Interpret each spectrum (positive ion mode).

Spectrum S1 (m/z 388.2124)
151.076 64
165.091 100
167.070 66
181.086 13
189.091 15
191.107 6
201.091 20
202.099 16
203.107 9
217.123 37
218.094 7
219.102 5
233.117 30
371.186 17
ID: Ion C22H30NO5+, likely [M+NH4]+ of C22H26O5; structure open. RT 25.3 min.
Fragment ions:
371.186 C22H27O5+ (NH3 lost)
233.117 C14H17O3+
219.102 C13H15O3+
217.123 C14H17O2+
203.107 C13H15O2+
202.099 C13H14O2+•
201.091 C13H13O2+
191.107 C12H15O2+
189.091 C12H13O2+
181.086 C10H13O3+
167.070 C9H11O3+
165.091 C10H13O2+
151.076 C9H11O2+

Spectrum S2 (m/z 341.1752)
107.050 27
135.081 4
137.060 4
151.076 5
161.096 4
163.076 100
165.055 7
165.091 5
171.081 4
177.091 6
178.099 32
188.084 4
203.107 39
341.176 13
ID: Ion formula C21H25O4+; adduct and structure open. May be an in-source fragment. RT 25.3 min.
Fragment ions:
341.176 C21H25O4+ precursor
203.107 C13H15O2+
178.099 C11H14O2+•
177.091 C11H13O2+
165.091 C10H13O2+
165.055 C9H9O3+
163.076 C10H11O2+
161.096 C11H13O+
151.076 C9H11O2+
137.060 C8H9O2+
135.081 C9H11O+
107.050 C7H7O+

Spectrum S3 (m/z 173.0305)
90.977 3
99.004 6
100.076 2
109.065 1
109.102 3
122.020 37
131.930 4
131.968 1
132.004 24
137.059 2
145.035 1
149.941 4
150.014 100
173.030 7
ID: No confident match or formula. RT 25.4 min.

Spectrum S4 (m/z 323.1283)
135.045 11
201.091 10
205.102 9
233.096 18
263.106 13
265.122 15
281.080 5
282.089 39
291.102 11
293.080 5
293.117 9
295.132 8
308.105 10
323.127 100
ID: Ion formula C20H19O4+; adduct and structure open. May be an in-source fragment. RT 25.5 min.
Fragment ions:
323.127 C20H19O4+ precursor
308.105 C19H16O4+•
293.117 C19H17O3+ (CH2O lost)
293.080 C18H13O4+ (C2H6 lost)
291.102 C19H15O3+ (CH4O lost)
282.089 C17H14O4+•
281.080 C17H13O4+ (C3H6 lost)
233.096 C17H13O+ (C3H6O3 lost)
205.102 C16H13+
201.091 C13H13O2+
135.045 C8H7O2+

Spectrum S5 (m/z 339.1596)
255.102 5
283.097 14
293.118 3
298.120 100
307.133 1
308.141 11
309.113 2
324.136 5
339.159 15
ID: Ion formula C21H23O4+; adduct and structure open. May be an in-source fragment. RT 25.5 min.
Fragment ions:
339.159 C21H23O4+ precursor
308.141 C20H20O3+•
298.120 C18H18O4+•
283.097 C17H15O4+ (C4H8 lost)
255.102 C16H15O3+ (C5H8O lost)

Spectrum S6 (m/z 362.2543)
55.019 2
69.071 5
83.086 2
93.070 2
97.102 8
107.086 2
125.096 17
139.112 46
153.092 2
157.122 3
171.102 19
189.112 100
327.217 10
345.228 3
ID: Ion formula C18H36NO6+; adduct and structure open. RT 25.5 min.
Fragment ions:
327.217 C18H31O5+ (H2O + NH3 lost)
189.112 C9H17O4+
171.102 C9H15O3+
139.112 C9H15O+
125.096 C8H13O+
97.102 C7H13+
69.071 C5H9+

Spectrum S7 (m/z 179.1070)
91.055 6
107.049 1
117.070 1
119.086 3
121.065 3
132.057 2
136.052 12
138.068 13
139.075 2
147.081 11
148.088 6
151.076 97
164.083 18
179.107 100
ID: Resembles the [M+H-H2O]+ spectrum of 1-(3,4-dimethoxyphenyl)-2-methylpropan-2-ol (COc1ccc(CC(C)(C)O)cc1OC, m/z 193.1223); the precursor differs by -CH2. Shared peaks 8, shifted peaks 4. Ion formula C11H15O2+. The formula is firmer than the structure. RT 25.6 min.
Fragment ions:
179.107 C11H15O2+ precursor
164.083 C10H12O2+•
151.076 C9H11O2+ (C2H4 lost)
147.081 C10H11O+ (CH4O lost)
139.075 C8H11O2+ (C3H4 lost)
138.068 C8H10O2+•
136.052 C8H8O2+•
121.065 C8H9O+ (C3H6O lost)
117.070 C9H9+ (C2H6O2 lost)
107.049 C7H7O+ (C4H8O lost)
91.055 C7H7+ (C4H8O2 lost)

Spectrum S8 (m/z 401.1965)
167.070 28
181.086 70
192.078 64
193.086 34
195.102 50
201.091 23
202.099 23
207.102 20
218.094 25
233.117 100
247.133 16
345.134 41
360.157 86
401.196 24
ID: Ion formula C23H29O6+; adduct and structure open. RT 25.7 min.
Fragment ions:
401.196 C23H29O6+ precursor
360.157 C20H24O6+•
345.134 C19H21O6+ (C4H8 lost)
247.133 C15H19O3+
233.117 C14H17O3+
218.094 C13H14O3+•
207.102 C12H15O3+
202.099 C13H14O2+•
201.091 C13H13O2+
195.102 C11H15O3+
193.086 C11H13O3+
192.078 C11H12O3+•
181.086 C10H13O3+
167.070 C9H11O3+

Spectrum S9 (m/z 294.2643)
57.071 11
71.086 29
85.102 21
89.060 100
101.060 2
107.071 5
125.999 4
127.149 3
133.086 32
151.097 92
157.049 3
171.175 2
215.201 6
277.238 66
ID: Ion C15H36NO4+, likely [M+NH4]+ of C15H32O4; structure open. RT 25.7 min.
Fragment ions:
277.238 C15H33O4+ (NH3 lost)
215.201 C13H27O2+ (C2H9NO2 lost)
151.097 C6H15O4+
107.071 C4H11O3+
85.102 C6H13+
71.086 C5H11+
57.071 C4H9+
Structure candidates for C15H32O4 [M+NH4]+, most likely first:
2-[2-(2-nonoxyethoxy)ethoxy]ethanol, CCCCCCCCCOCCOCCOCCO 0.43
2-[2-[2-(6-methyloctoxy)ethoxy]ethoxy]ethanol, CCC(C)CCCCCOCCOCCOCCO 0.03
not listed 0.54

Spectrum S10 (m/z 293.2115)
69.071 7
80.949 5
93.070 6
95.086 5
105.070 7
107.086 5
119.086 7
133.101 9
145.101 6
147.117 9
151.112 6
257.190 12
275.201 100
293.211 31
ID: Ion formula C18H29O3+; adduct and structure open. RT 25.9 min.
Fragment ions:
293.211 C18H29O3+ precursor
275.201 C18H27O2+ (H2O lost)
257.190 C18H25O+ (2 H2O lost)
151.112 C10H15O+
147.117 C11H15+
145.101 C11H13+
133.101 C10H13+
119.086 C9H11+
107.086 C8H11+
105.070 C8H9+
95.086 C7H11+
93.070 C7H9+
69.071 C5H9+

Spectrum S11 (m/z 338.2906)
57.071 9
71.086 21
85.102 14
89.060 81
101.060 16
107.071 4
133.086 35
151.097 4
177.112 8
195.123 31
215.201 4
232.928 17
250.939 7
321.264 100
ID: Ion C17H40NO5+, likely [M+NH4]+ of C17H36O5; structure open. RT 25.9 min.
Fragment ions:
321.264 C17H37O5+ (NH3 lost)
195.123 C8H19O5+
151.097 C6H15O4+
101.060 C5H9O2+
85.102 C6H13+
71.086 C5H11+
57.071 C4H9+
Structure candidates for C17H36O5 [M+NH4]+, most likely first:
2-[2-[2-(2-nonoxyethoxy)ethoxy]ethoxy]ethanol, CCCCCCCCCOCCOCCOCCOCCO 0.29
2-[2-[2-[2-(7-methyloctoxy)ethoxy]ethoxy]ethoxy]ethanol, CC(C)CCCCCCOCCOCCOCCOCCO 0.18
2-[2-[2-[2-(6-methyloctoxy)ethoxy]ethoxy]ethoxy]ethanol, CCC(C)CCCCCOCCOCCOCCOCCO 0.09
not listed 0.44

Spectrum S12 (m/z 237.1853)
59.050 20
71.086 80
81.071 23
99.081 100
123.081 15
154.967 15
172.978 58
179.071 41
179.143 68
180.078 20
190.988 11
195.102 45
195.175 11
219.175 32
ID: Ion formula C15H25O2+; adduct and structure open. RT 26.0 min.
Fragment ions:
219.175 C15H23O+ (H2O lost)
195.175 C13H23O+ (C2H2O lost)
179.143 C12H19O+ (C3H6O lost)
123.081 C8H11O+
99.081 C6H11O+
81.071 C6H9+
71.086 C5H11+
59.050 C3H7O+

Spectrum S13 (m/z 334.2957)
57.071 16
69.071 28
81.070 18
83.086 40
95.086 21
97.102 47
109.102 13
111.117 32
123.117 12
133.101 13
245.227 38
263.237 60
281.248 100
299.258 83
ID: [M+NH4]+ of C18H36O4. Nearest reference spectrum 9,10-Dihydroxystearic acid, CCCCCCCCC(O)C(O)CCCCCCCC(=O)O; the fit is partial, so an isomer is as likely. Shorthand FA 18:0;O2. Chain isomers are possible. RT 26.0 min.
Fragment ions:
299.258 C18H35O3+ (H2O + NH3 lost)
281.248 C18H33O2+ (2 H2O + NH3 lost)
263.237 C18H31O+ (H9NO3 lost)
245.227 C18H29+ (H11NO4 lost)
109.102 C8H13+
97.102 C7H13+
95.086 C7H11+
83.086 C6H11+
81.070 C6H9+
69.071 C5H9+
57.071 C4H9+

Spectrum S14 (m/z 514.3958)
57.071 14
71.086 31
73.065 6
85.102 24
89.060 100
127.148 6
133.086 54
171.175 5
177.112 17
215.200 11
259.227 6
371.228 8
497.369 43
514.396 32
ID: Ion C25H56NO9+, likely [M+NH4]+ of C25H52O9; structure open. RT 26.1 min.
Fragment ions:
514.396 C25H56NO9+ precursor
497.369 C25H53O9+ (NH3 lost)
371.228 C16H35O9+
259.227 C15H31O3+
215.200 C13H27O2+
177.112 C8H17O4+
171.175 C11H23O+
133.086 C6H13O3+
127.148 C9H19+
89.060 C4H9O2+
85.102 C6H13+
73.065 C4H9O+
71.086 C5H11+
57.071 C4H9+
Structure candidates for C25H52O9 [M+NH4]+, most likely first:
CCCCCCCCCOCCOCCOCCOCCOCCOCCOCCOCCO 0.46
CC(C)CCCCCCOCCOCCOCCOCCOCCOCCOCCOCCO (in silico) 0.03
not listed 0.51

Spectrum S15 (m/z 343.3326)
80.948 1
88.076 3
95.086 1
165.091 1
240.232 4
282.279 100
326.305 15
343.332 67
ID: Ion C20H43N2O2+, likely [M+H]+ of C20H42N2O2; structure open. RT 26.2 min.
Fragment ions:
343.332 C20H43N2O2+ precursor
326.305 C20H40NO2+ (NH3 lost)
282.279 C18H36NO+ (C2H7NO lost)
Structure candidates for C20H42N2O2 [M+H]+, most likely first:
N-[2-(2-hydroxyethylamino)ethyl]hexadecanamide, CCCCCCCCCCCCCCCC(=O)NCCNCCO 0.16
CCCCCCCCCCCCCCCC(=O)N(CCN)CCO (in silico) 0.06
not listed 0.78

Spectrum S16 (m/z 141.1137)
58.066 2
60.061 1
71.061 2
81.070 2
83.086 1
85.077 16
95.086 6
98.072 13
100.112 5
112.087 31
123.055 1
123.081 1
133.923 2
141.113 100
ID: Ion C6H13N4+, likely [M+H]+ of C6H12N4; structure open. RT 26.3 min.
Fragment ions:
141.113 C6H13N4+ precursor
112.087 C5H10N3+ (CH3N lost)
98.072 C4H8N3+ (C2H5N lost)
85.077 C4H9N2+ (C2H4N2 lost)
71.061 C3H7N2+ (C3H6N2 lost)
58.066 C3H8N+ (C3H5N3 lost)
Structure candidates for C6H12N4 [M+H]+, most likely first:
Methenamine, C1N2CN3CN1CN(C2)C3 0.30
1,3,5,7-tetrazatricyclo[5.1.1.13,5]decane, C1N2CN1CN1CN(C1)C2 0.15
1,3,6,8-tetrazatricyclo[4.3.1.03,8]decane, C1CN2CN3CN1CN2C3 0.05
not listed 0.50

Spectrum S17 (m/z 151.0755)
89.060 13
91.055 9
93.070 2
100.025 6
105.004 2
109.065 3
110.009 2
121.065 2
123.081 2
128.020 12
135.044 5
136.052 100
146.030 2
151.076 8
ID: Ion formula C9H11O2+; adduct and structure open. RT 26.5 min.
Fragment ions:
151.076 C9H11O2+ precursor
136.052 C8H8O2+•
135.044 C8H7O2+ (CH4 lost)
91.055 C7H7+ (C2H4O2 lost)

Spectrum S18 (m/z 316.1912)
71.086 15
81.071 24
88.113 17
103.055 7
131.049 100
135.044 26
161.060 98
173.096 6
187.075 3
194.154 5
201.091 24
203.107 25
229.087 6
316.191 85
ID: Ion C19H26NO3+, likely [M+H]+ of C19H25NO3; structure open. RT 26.6 min.
Fragment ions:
316.191 C19H26NO3+ precursor
229.087 C14H13O3+ (C5H13N lost)
203.107 C13H15O2+
201.091 C13H13O2+
194.154 C12H20NO+
173.096 C12H13O+
161.060 C10H9O2+
135.044 C8H7O2+
131.049 C9H7O+
103.055 C8H7+
88.113 C5H14N+
81.071 C6H9+
71.086 C5H11+
Structure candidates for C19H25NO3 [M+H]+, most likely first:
CC(C)CCNC(=O)C=CCCC=Cc1ccc2c(c1)OCO2 (in silico) 0.09
piperettine, O=C(CCCCC=Cc1ccc2c(c1)OCO2)N1CCCCC1 0.05
CCC(C)CNC(=O)C=CCCC=Cc1ccc2c(c1)OCO2 (in silico) 0.04
not listed 0.82

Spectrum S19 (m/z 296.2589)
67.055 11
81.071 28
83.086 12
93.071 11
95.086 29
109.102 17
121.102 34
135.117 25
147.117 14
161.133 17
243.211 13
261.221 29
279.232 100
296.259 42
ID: Ion formula C18H34NO2+; adduct and structure open. RT 26.6 min.
Fragment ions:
296.259 C18H34NO2+ precursor
279.232 C18H31O2+ (NH3 lost)
261.221 C18H29O+ (H2O + NH3 lost)
243.211 C18H27+ (2 H2O + NH3 lost)
161.133 C12H17+
147.117 C11H15+
135.117 C10H15+
121.102 C9H13+
109.102 C8H13+
95.086 C7H11+
93.071 C7H9+
83.086 C6H11+
81.071 C6H9+
67.055 C5H7+

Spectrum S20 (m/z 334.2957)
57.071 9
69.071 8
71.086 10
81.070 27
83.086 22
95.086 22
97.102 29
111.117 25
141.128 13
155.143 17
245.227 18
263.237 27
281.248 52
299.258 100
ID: C18H36O4, [M+NH4]+: 9,10-Dihydroxystearic acid or an isomer (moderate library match). CCCCCCCCC(O)C(O)CCCCCCCC(=O)O Branching and double-bond position are not determined by this spectrum. RT 26.8 min.
Fragment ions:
299.258 C18H35O3+ (H2O + NH3 lost)
281.248 C18H33O2+ (2 H2O + NH3 lost)
263.237 C18H31O+ (H9NO3 lost)
245.227 C18H29+ (H11NO4 lost)
97.102 C7H13+
95.086 C7H11+
83.086 C6H11+
81.070 C6H9+
71.086 C5H11+
69.071 C5H9+
57.071 C4H9+

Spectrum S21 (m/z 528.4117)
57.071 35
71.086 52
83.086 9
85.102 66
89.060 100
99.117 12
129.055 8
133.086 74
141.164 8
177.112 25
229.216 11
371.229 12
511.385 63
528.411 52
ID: Ion C26H58NO9+, likely [M+NH4]+ of C26H54O9; structure open. Class: Organooxygen compounds. RT 26.9 min.
Fragment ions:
528.411 C26H58NO9+ precursor
511.385 C26H55O9+ (NH3 lost)
371.229 C16H35O9+
229.216 C14H29O2+
177.112 C8H17O4+
141.164 C10H21+
133.086 C6H13O3+
129.055 C6H9O3+
99.117 C7H15+
89.060 C4H9O2+
85.102 C6H13+
83.086 C6H11+
71.086 C5H11+
57.071 C4H9+
Structure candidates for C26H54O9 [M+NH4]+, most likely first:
CCCCCCCCCCOCCOCCOCCOCCOCCOCCOCCOCCO 0.51
not listed 0.49

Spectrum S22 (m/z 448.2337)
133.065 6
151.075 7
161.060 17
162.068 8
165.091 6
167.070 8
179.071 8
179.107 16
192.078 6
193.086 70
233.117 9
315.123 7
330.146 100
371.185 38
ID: Ion formula C24H34NO7+; adduct and structure open. RT 27.0 min.
Fragment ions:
371.185 C22H27O5+ (C2H7NO2 lost)
330.146 C19H22O5+•
315.123 C18H19O5+
233.117 C14H17O3+
193.086 C11H13O3+
179.107 C11H15O2+
179.071 C10H11O3+
167.070 C9H11O3+
165.091 C10H13O2+
161.060 C10H9O2+
151.075 C9H11O2+
133.065 C9H9O+

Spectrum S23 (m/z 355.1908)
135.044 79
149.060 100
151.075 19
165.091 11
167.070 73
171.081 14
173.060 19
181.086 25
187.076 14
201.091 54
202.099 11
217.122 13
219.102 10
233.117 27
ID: Formula only (level 4): ion C22H27O4+; adduct uncertain. RT 27.0 min.
Fragment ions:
233.117 C14H17O3+
219.102 C13H15O3+
217.122 C14H17O2+
202.099 C13H14O2+•
201.091 C13H13O2+
187.076 C12H11O2+
181.086 C10H13O3+
173.060 C11H9O2+
171.081 C12H11O+
167.070 C9H11O3+
165.091 C10H13O2+
151.075 C9H11O2+
149.060 C9H9O2+
135.044 C8H7O2+

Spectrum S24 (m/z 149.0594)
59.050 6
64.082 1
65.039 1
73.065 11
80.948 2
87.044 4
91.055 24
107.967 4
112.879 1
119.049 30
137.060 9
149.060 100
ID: Ion formula C9H9O2+; adduct and structure open. May be an in-source fragment. RT 27.0 min.
Fragment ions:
149.060 C9H9O2+ precursor
119.049 C8H7O+ (CH2O lost)
91.055 C7H7+ (C2H2O2 lost)

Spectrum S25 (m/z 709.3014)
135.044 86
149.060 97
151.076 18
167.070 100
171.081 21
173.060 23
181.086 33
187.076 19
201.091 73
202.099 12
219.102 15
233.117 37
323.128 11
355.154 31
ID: Ion formula C42H45O10+; adduct and structure open. This ion alone may not settle the call. RT 27.0 min.
Fragment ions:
355.154 C21H23O5+
323.128 C20H19O4+
233.117 C14H17O3+
219.102 C13H15O3+
202.099 C13H14O2+•
201.091 C13H13O2+
187.076 C12H11O2+
181.086 C10H13O3+
173.060 C11H9O2+
171.081 C12H11O+
167.070 C9H11O3+
151.076 C9H11O2+
149.060 C9H9O2+
135.044 C8H7O2+

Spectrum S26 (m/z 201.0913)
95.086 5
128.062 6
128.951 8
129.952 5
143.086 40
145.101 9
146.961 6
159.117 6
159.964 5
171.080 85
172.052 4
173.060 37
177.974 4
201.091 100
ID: Ion formula C13H13O2+; adduct and structure open. Co-elutes with S25, which gives this ion as a fragment: possibly formed in the source. RT 27.1 min.
Fragment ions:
201.091 C13H13O2+ precursor
173.060 C11H9O2+ (C2H4 lost)
171.080 C12H11O+ (CH2O lost)
145.101 C11H13+ (C2O2 lost)
143.086 C11H11+ (C2H2O2 lost)

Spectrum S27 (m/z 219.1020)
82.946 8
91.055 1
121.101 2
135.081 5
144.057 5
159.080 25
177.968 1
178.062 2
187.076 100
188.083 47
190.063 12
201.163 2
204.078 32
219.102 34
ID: Ion formula C13H15O3+; adduct and structure open. RT 27.1 min.
Fragment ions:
219.102 C13H15O3+ precursor
204.078 C12H12O3+•
190.063 C11H10O3+•
188.083 C12H12O2+•
187.076 C12H11O2+ (CH4O lost)
159.080 C11H11O+ (C2H4O2 lost)
135.081 C9H11O+ (C4H4O2 lost)

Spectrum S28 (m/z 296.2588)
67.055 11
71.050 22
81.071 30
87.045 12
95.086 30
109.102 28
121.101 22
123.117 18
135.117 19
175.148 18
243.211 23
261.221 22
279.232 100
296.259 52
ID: Ion formula C18H34NO2+; adduct and structure open. RT 27.1 min.
Fragment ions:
296.259 C18H34NO2+ precursor
279.232 C18H31O2+ (NH3 lost)
261.221 C18H29O+ (H2O + NH3 lost)
243.211 C18H27+ (2 H2O + NH3 lost)
135.117 C10H15+
123.117 C9H15+
121.101 C9H13+
109.102 C8H13+
95.086 C7H11+
87.045 C4H7O2+
81.071 C6H9+
71.050 C4H7O+
67.055 C5H7+

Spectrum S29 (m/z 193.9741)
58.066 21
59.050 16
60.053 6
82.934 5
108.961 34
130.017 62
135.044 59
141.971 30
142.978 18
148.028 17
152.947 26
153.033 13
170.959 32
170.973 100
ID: Not annotated. RT 27.3 min.

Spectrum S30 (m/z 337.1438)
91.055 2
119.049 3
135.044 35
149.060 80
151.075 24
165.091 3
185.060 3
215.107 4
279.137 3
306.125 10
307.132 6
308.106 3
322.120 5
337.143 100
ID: Ion formula C21H21O4+; adduct and structure open. RT 27.5 min.
Fragment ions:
337.143 C21H21O4+ precursor
306.125 C20H18O3+•
215.107 C14H15O2+
185.060 C12H9O2+
151.075 C9H11O2+
149.060 C9H9O2+
135.044 C8H7O2+

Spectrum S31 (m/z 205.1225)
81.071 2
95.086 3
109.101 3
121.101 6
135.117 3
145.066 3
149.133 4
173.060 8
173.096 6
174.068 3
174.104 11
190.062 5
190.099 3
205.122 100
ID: Ion formula C13H17O2+; adduct and structure open. RT 27.5 min.
Fragment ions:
205.122 C13H17O2+ precursor
190.099 C12H14O2+•
174.104 C12H14O+•
173.096 C12H13O+ (CH4O lost)
149.133 C11H17+ (C2O2 lost)
145.066 C10H9O+ (C3H8O lost)
135.117 C10H15+ (C3H2O2 lost)
121.101 C9H13+ (C4H4O2 lost)
109.101 C8H13+ (C5H4O2 lost)
95.086 C7H11+
81.071 C6H9+

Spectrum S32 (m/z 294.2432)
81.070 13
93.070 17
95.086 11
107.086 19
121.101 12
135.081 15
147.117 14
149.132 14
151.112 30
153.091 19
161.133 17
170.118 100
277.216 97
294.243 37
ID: Ion formula C18H32NO2+; adduct and structure open. RT 27.6 min.
Fragment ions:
294.243 C18H32NO2+ precursor
277.216 C18H29O2+ (NH3 lost)
170.118 C9H16NO2+
161.133 C12H17+
153.091 C9H13O2+
151.112 C10H15O+
149.132 C11H17+
147.117 C11H15+
135.081 C9H11O+
121.101 C9H13+
107.086 C8H11+
95.086 C7H11+
93.070 C7H9+
81.070 C6H9+

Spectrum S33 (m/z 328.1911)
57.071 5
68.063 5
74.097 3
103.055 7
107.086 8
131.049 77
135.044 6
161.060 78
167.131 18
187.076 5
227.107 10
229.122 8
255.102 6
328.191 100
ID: Ion formula C20H26NO3+; adduct and structure open. RT 27.6 min.
Fragment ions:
328.191 C20H26NO3+ precursor
255.102 C16H15O3+ (C4H11N lost)
229.122 C15H17O2+ (C5H9NO lost)
227.107 C15H15O2+
187.076 C12H11O2+
161.060 C10H9O2+
135.044 C8H7O2+
131.049 C9H7O+
107.086 C8H11+
103.055 C8H7+
57.071 C4H9+

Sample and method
Sample origin: Piper nigrum
Instrument: Q Exactive
Material: leaf
Title: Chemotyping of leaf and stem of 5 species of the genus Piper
Keywords: piper
MassIVE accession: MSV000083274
